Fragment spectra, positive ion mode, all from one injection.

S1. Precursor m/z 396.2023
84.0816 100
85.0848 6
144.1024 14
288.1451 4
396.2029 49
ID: Ion formula probably C20H30NO7+. Elutes at 8.9 min.
Peak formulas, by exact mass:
- m/z 84.0816 C5H10N+
- m/z 144.1024 C7H14NO2+
- m/z 288.1451 C13H22NO6+
- m/z 396.2029 C20H30NO7+ precursor

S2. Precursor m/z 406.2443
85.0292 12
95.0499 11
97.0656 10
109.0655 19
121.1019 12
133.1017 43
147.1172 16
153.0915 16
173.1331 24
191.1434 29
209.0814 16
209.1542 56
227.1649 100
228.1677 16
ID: C19H36NO8+; most likely C19H32O8 as [M+NH4]+. No structure assigned. Elutes at 8.9 min.
Peak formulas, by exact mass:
- m/z 85.0292 C4H5O2+
- m/z 95.0499 C6H7O+
- m/z 97.0656 C6H9O+
- m/z 109.0655 C7H9O+
- m/z 121.1019 C9H13+
- m/z 133.1017 C10H13+
- m/z 147.1172 C11H15+
- m/z 153.0915 C9H13O2+
- m/z 173.1331 C13H17+
- m/z 191.1434 C13H19O+
- m/z 209.0814 C11H13O4+
- m/z 209.1542 C13H21O2+
- m/z 227.1649 C13H23O3+

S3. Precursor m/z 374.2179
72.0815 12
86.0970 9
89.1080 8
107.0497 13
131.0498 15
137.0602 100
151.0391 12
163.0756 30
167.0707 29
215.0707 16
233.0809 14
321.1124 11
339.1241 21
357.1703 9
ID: Composition C18H32NO7+; not identified further. Another ion of the same compound would help confirm this. Elutes at 8.9 min.
Peak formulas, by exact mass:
- m/z 72.0815 C4H10N+
- m/z 86.0970 C5H12N+
- m/z 107.0497 C7H7O+
- m/z 131.0498 C9H7O+
- m/z 137.0602 C8H9O2+
- m/z 151.0391 C8H7O3+
- m/z 163.0756 C10H11O2+
- m/z 167.0707 C9H11O3+

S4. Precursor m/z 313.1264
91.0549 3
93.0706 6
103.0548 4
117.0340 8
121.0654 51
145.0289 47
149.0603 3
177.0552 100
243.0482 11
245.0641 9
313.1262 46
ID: C13H22NaO7+; most likely C13H22O7 as [M+Na]+. No structure assigned. Another ion of the same compound would help confirm this. Elutes at 8.9 min.
Peak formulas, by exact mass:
- m/z 93.0706 C7H9+
- m/z 117.0340 C8H5O+
- m/z 121.0654 C8H9O+
- m/z 145.0289 C9H5O2+
- m/z 177.0552 C10H9O3+
- m/z 243.0482 C8H12NaO7+ (loss of C5H10)
- m/z 245.0641 C8H14NaO7+ (loss of C5H8)
- m/z 313.1262 C13H22NaO7+ precursor

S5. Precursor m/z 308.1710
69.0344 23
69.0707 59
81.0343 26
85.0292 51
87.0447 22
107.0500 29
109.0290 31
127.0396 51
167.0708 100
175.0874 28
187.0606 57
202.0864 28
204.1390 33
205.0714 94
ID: C13H26NO7+; most likely C13H22O7 as [M+NH4]+. No structure assigned. Elutes at 8.9 min.
Peak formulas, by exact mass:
- m/z 69.0344 C4H5O+
- m/z 69.0707 C5H9+
- m/z 81.0343 C5H5O+
- m/z 85.0292 C4H5O2+
- m/z 87.0447 C4H7O2+
- m/z 107.0500 C7H7O+
- m/z 109.0290 C6H5O2+
- m/z 127.0396 C6H7O3+
- m/z 167.0708 C9H11O3+
- m/z 205.0714 C8H13O6+

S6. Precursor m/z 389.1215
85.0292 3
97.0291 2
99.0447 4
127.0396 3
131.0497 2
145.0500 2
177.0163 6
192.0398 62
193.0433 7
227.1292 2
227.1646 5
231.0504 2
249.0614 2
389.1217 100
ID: C18H22NaO8+; most likely C18H22O8 as [M+Na]+. No structure assigned. Elutes at 8.9 min.
Structure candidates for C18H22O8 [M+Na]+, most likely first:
- COc1cc(C(O)C(CO)Oc2c(OC)cc(O)cc2OC)ccc1O, p=0.12
- COc1cc(C(O)COc2c(OC)cc(O)cc2OC)cc(OC)c1O (in silico), p=0.03
- none of these, p=0.85
Peak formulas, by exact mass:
- m/z 85.0292 C4H5O2+
- m/z 99.0447 C5H7O2+
- m/z 127.0396 C6H7O3+
- m/z 177.0163 C7H6NaO4+
- m/z 192.0398 C8H9NaO4+•
- m/z 389.1217 C18H22NaO8+ precursor

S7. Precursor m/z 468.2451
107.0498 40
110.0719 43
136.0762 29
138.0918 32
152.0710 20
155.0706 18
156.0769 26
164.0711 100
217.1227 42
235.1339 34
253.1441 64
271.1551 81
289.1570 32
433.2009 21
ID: Composition C20H38NO11+; not identified further. Elutes at 8.9 min.
Peak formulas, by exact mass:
- m/z 107.0498 C7H7O+
- m/z 152.0710 C8H10NO2+
- m/z 155.0706 C8H11O3+
- m/z 164.0711 C9H10NO2+
- m/z 217.1227 C14H17O2+
- m/z 235.1339 C14H19O3+
- m/z 253.1441 C14H21O4+
- m/z 271.1551 C14H23O5+

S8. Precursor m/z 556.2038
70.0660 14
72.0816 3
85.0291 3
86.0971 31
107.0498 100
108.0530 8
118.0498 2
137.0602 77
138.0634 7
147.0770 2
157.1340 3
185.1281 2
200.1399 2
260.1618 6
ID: Composition C25H34NO13+; not identified further. Elutes at 8.9 min.
Peak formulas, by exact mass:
- m/z 107.0498 C7H7O+
- m/z 137.0602 C8H9O2+

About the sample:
Sample origin: Cyrtopodium glutiniferum
MS platform: Q Exactive Plus
Preparation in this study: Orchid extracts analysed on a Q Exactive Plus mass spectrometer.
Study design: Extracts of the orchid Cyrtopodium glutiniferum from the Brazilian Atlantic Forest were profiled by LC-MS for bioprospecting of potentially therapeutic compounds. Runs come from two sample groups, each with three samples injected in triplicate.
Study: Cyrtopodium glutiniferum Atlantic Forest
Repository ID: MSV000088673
